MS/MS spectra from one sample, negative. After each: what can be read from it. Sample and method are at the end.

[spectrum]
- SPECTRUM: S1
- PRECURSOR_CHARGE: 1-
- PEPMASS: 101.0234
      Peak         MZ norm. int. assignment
         1     54.019         42
         2     57.033         68 C3H5O- (CO2 lost)
         3     59.013        415 C2H3O2- (C2H2O lost)
         4     71.013        190 C3H3O2- (CH2O lost)
         5     73.029        999 C3H5O2- (CO lost)
         6    101.023        529 C4H5O3- (precursor)
Assignment: Ion formula C4H5O3-; adduct and structure open. (p = 0.91). tR 915 s. Collision energy 30.

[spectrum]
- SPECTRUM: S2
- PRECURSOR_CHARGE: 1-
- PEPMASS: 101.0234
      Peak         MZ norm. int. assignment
         1     57.034         64 C3H5O- (CO2 lost)
         2     59.013        565 C2H3O2- (C2H2O lost)
         3     71.013        172 C3H3O2- (CH2O lost)
         4     72.992         53 C2HO3- (C2H4 lost)
         5     73.028        999 C3H5O2- (CO lost)
         6     99.089         40
         7    101.023        636 C4H5O3- (precursor)
Assignment: Ion formula C4H5O3-; adduct and structure open. (p = 0.91). tR 856 s. Collision energy 30.

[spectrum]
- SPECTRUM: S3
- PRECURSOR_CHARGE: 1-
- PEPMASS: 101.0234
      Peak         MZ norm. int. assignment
         1     50.911         42
         2     59.013        539 C2H3O2- (C2H2O lost)
         3     71.013        230 C3H3O2- (CH2O lost)
         4     73.028        999 C3H5O2- (CO lost)
         5     81.925         46
         6    101.023        619 C4H5O3- (precursor)
Assignment: Ion formula C4H5O3-; adduct and structure open. (p = 0.91). tR 871 s. Collision energy 30.

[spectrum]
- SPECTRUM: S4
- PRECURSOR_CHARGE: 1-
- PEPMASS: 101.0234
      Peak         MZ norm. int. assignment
         1     59.013        551 C2H3O2- (C2H2O lost)
         2     71.013        152 C3H3O2- (CH2O lost)
         3     73.029        999 C3H5O2- (CO lost)
         4     85.953         50
         5    101.024        538 C4H5O3- (precursor)
Assignment: Ion formula C4H5O3-; adduct and structure open. (p = 0.91). tR 911 s. Collision energy 30.

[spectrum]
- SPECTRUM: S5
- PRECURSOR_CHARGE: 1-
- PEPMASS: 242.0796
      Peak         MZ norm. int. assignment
         1     59.013        999 C2H3O2- (C5H14NO4P lost)
         2     78.958        384 O3P- (C7H17NO3 lost)
         3    122.984         22
         4    168.042        606 C4H11NO4P- (C3H6O2 lost)
Assignment: Ion formula C7H17NO6P-; adduct and structure open. (p = 0.95). tR 864 s. Collision energy 30.

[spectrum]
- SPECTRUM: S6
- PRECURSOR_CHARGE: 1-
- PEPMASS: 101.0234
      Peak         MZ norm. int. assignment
         1     59.013        554 C2H3O2- (C2H2O lost)
         2     71.013        213 C3H3O2- (CH2O lost)
         3     73.028        999 C3H5O2- (CO lost)
         4    101.023        618 C4H5O3- (precursor)
Assignment: Ion formula C4H5O3-; adduct and structure open. (p = 0.91). tR 860 s. Collision energy 30.

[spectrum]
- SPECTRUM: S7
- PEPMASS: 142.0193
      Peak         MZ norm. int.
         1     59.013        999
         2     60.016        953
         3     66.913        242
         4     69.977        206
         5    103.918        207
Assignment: No confident match or formula. tR 927 s. Collision energy 30.

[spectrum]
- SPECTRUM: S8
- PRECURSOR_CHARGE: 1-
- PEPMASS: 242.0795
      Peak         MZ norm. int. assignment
         1     59.013        999 C2H3O2- (C5H14NO4P lost)
         2     61.987         46
         3     78.958        353 O3P- (C7H17NO3 lost)
         4    168.042        553 C4H11NO4P- (C3H6O2 lost)
Assignment: Ion formula C7H17NO6P-; adduct and structure open. (p = 0.95). tR 872 s. Collision energy 30.

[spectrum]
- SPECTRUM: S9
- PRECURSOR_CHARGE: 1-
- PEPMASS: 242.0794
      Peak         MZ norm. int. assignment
         1     59.013        999 C2H3O2- (C5H14NO4P lost)
         2     61.987         28
         3     78.958        385 O3P- (C7H17NO3 lost)
         4    122.984         28
         5    168.042        618 C4H11NO4P- (C3H6O2 lost)
Assignment: Ion formula C7H17NO6P-; adduct and structure open. (p = 0.95). tR 868 s. Collision energy 30.

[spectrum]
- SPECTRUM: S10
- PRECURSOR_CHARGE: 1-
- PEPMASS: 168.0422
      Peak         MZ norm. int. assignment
         1     61.987         68
         2     78.958        999 O3P- (C4H11NO lost)
         3     82.953         89
         4    168.042        136 C4H11NO4P- (precursor)
Assignment: C4H11NO4P-; most likely C4H12NO4P as [M-H]-. No structure assigned. Likely class: Organic phosphoric acids and derivatives. (p = 0.98). tR 862 s. Collision energy 30.
Ranked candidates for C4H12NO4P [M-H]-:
  Demanyl phosphate, CN(C)CCOP(=O)(O)O (41%)
  (2-amino-2-methylpropyl) dihydrogen phosphate, CC(C)(N)COP(=O)(O)O (4%)
  other (55%)

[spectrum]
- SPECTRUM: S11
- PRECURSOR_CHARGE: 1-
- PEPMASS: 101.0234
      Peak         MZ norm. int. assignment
         1     59.013        508 C2H3O2- (C2H2O lost)
         2     60.085         48
         3     67.033         59
         4     69.073         57
         5     71.013        224 C3H3O2- (CH2O lost)
         6     71.977         51
         7     73.028        999 C3H5O2- (CO lost)
         8     85.059         56
         9     88.010         56
        10    101.023        620 C4H5O3- (precursor)
Assignment: Ion formula C4H5O3-; adduct and structure open. (p = 0.91). tR 919 s. Collision energy 30.

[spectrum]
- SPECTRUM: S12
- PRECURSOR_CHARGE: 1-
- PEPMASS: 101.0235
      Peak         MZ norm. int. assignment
         1     55.995         52
         2     59.013        616 C2H3O2- (C2H2O lost)
         3     66.880         59
         4     71.013        202 C3H3O2- (CH2O lost)
         5     73.028        999 C3H5O2- (CO lost)
         6    101.023        677 C4H5O3- (precursor)
Assignment: Ion formula C4H5O3-; adduct and structure open. (p = 0.91). tR 899 s. Collision energy 30.

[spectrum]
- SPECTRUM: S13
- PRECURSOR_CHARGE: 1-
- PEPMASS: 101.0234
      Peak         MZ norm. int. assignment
         1     55.018         64 C3H3O- (CH2O2 lost)
         2     59.013        583 C2H3O2- (C2H2O lost)
         3     62.024         45
         4     71.013        221 C3H3O2- (CH2O lost)
         5     73.028        999 C3H5O2- (CO lost)
         6    101.023        557 C4H5O3- (precursor)
Assignment: Ion formula C4H5O3-; adduct and structure open. (p = 0.91). tR 895 s. Collision energy 30.

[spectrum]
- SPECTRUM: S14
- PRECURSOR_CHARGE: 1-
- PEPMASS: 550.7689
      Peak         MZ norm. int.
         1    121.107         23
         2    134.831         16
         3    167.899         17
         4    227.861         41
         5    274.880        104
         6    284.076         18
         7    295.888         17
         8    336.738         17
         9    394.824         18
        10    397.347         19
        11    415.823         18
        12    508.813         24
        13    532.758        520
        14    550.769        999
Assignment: No confident match or formula. tR 914 s. Collision energy 30.

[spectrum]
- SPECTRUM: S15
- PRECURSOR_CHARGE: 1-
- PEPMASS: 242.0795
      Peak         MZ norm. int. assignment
         1     59.013        999 C2H3O2- (C5H14NO4P lost)
         2     78.958        379 O3P- (C7H17NO3 lost)
         3    168.042        633 C4H11NO4P- (C3H6O2 lost)
Assignment: Ion formula C7H17NO6P-; adduct and structure open. (p = 0.95). tR 861 s. Collision energy 30.

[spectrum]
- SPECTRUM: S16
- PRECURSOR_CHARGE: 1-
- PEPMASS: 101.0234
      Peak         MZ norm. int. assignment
         1     58.005         43
         2     59.013        477 C2H3O2- (C2H2O lost)
         3     71.011         35
         4     71.013        226 C3H3O2- (CH2O lost)
         5     73.028        999 C3H5O2- (CO lost)
         6    101.023        549 C4H5O3- (precursor)
Assignment: Ion formula C4H5O3-; adduct and structure open. (p = 0.91). tR 868 s. Collision energy 30.

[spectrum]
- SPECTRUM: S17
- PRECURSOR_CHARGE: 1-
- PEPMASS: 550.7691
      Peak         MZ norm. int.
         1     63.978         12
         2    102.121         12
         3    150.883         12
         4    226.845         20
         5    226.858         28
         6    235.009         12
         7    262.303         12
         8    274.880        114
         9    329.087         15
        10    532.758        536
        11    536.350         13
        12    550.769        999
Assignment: No annotation. tR 938 s. Collision energy 30.

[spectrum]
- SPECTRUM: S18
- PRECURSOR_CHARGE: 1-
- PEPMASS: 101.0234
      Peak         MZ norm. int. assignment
         1     55.018         69 C3H3O- (CH2O2 lost)
         2     58.005         43
         3     59.013        590 C2H3O2- (C2H2O lost)
         4     65.094         35
         5     71.013        223 C3H3O2- (CH2O lost)
         6     73.028        999 C3H5O2- (CO lost)
         7     85.043         37
         8    101.023        521 C4H5O3- (precursor)
Assignment: Ion formula C4H5O3-; adduct and structure open. (p = 0.91). tR 875 s. Collision energy 30.

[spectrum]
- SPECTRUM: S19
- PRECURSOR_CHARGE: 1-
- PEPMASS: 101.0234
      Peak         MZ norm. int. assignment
         1     55.018         69 C3H3O- (CH2O2 lost)
         2     57.033         78 C3H5O- (CO2 lost)
         3     59.013        559 C2H3O2- (C2H2O lost)
         4     67.077         46
         5     71.013        270 C3H3O2- (CH2O lost)
         6     73.028        999 C3H5O2- (CO lost)
         7    101.023        514 C4H5O3- (precursor)
Assignment: Ion formula C4H5O3-; adduct and structure open. (p = 0.91). tR 887 s. Collision energy 30.

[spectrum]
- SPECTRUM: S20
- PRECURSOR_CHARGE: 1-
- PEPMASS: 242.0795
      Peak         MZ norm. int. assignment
         1     59.013        999 C2H3O2- (C5H14NO4P lost)
         2     61.987        102
         3     78.958        381 O3P- (C7H17NO3 lost)
         4    168.042        653 C4H11NO4P- (C3H6O2 lost)
         5    225.149         22
         6    230.838         23
Assignment: Ion formula C7H17NO6P-; adduct and structure open. (p = 0.95). tR 876 s. Collision energy 30.

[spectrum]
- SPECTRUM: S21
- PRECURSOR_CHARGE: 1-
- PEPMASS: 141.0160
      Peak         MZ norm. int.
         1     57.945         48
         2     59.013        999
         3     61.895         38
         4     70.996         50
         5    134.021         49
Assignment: Not annotated. tR 862 s. Collision energy 30.

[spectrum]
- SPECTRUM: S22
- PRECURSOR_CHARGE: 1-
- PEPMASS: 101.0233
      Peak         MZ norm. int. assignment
         1     59.013        485 C2H3O2- (C2H2O lost)
         2     71.013        200 C3H3O2- (CH2O lost)
         3     73.028        999 C3H5O2- (CO lost)
         4    101.023        621 C4H5O3- (precursor)
Assignment: Ion formula C4H5O3-; adduct and structure open. (p = 0.91). tR 931 s. Collision energy 30.

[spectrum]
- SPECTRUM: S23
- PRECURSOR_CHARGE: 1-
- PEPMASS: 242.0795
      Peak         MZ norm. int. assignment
         1     59.013        999 C2H3O2- (C5H14NO4P lost)
         2     78.958        381 O3P- (C7H17NO3 lost)
         3    122.984         25
         4    168.042        582 C4H11NO4P- (C3H6O2 lost)
Assignment: Ion formula C7H17NO6P-; adduct and structure open. (p = 0.95). tR 857 s. Collision energy 30.

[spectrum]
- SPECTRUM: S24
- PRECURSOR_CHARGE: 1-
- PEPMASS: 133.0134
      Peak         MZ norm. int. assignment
         1     60.908         42
         2     70.074         36
         3     70.946         41
         4     71.013        347 C3H3O2- (CH2O3 lost)
         5     72.992         61 C2HO3- (C2H4O2 lost)
         6    115.003        999 C4H3O4- (H2O lost)
         7    121.103         41
         8    129.105         41
         9    133.013        488 C4H5O5- (precursor)
Assignment: Ion formula C4H5O5-; adduct and structure open. (p = 0.92). tR 864 s. Collision energy 30.

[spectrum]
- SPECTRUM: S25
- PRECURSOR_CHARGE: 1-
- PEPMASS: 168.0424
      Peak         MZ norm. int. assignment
         1     61.987         23
         2     78.958        999 O3P- (C4H11NO lost)
         3     82.953         33
         4    168.042        144 C4H11NO4P- (precursor)
Assignment: C4H11NO4P-; most likely C4H12NO4P as [M-H]-. No structure assigned. Likely class: Organic phosphoric acids and derivatives. (p = 0.98). tR 859 s. Collision energy 30.
Ranked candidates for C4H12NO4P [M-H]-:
  Demanyl phosphate, CN(C)CCOP(=O)(O)O (41%)
  (2-amino-2-methylpropyl) dihydrogen phosphate, CC(C)(N)COP(=O)(O)O (4%)
  other (55%)

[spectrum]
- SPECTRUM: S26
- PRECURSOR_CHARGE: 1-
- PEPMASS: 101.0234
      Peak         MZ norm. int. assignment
         1     55.018         56 C3H3O- (CH2O2 lost)
         2     58.005         75
         3     59.013        544 C2H3O2- (C2H2O lost)
         4     71.013        202 C3H3O2- (CH2O lost)
         5     73.028        999 C3H5O2- (CO lost)
         6    101.023        597 C4H5O3- (precursor)
Assignment: Ion formula C4H5O3-; adduct and structure open. (p = 0.91). tR 907 s. Collision energy 30.

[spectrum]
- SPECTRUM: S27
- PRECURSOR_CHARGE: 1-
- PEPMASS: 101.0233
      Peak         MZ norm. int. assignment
         1     52.912         41
         2     59.013        506 C2H3O2- (C2H2O lost)
         3     71.013        172 C3H3O2- (CH2O lost)
         4     73.028        999 C3H5O2- (CO lost)
         5     85.889         46
         6    101.023        570 C4H5O3- (precursor)
Assignment: Ion formula C4H5O3-; adduct and structure open. (p = 0.91). tR 891 s. Collision energy 30.

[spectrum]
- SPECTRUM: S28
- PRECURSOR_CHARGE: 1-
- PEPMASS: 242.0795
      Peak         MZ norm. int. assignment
         1     50.966         32
         2     59.013        999 C2H3O2- (C5H14NO4P lost)
         3     60.890         31
         4     61.987        134
         5     62.002         28
         6     78.958        401 O3P- (C7H17NO3 lost)
         7    100.003         29
         8    168.042        546 C4H11NO4P- (C3H6O2 lost)
Assignment: Ion formula C7H17NO6P-; adduct and structure open. (p = 0.95). tR 883 s. Collision energy 30.

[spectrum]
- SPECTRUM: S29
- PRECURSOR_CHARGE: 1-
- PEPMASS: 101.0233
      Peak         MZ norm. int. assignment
         1     59.013        533 C2H3O2- (C2H2O lost)
         2     71.013        254 C3H3O2- (CH2O lost)
         3     73.028        999 C3H5O2- (CO lost)
         4     73.880         62
         5    101.023        649 C4H5O3- (precursor)
Assignment: Ion formula C4H5O3-; adduct and structure open. (p = 0.91). tR 941 s. Collision energy 30.

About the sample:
Species: Mus musculus
MS platform: Thermo Q Exactive HF-X Orbitrap
Run details: extract: acetonitrile/methanol/water 4/4/2; treatment: fed (control); method: HILIC negative mode; genotype: wild type; material: Liver
Title: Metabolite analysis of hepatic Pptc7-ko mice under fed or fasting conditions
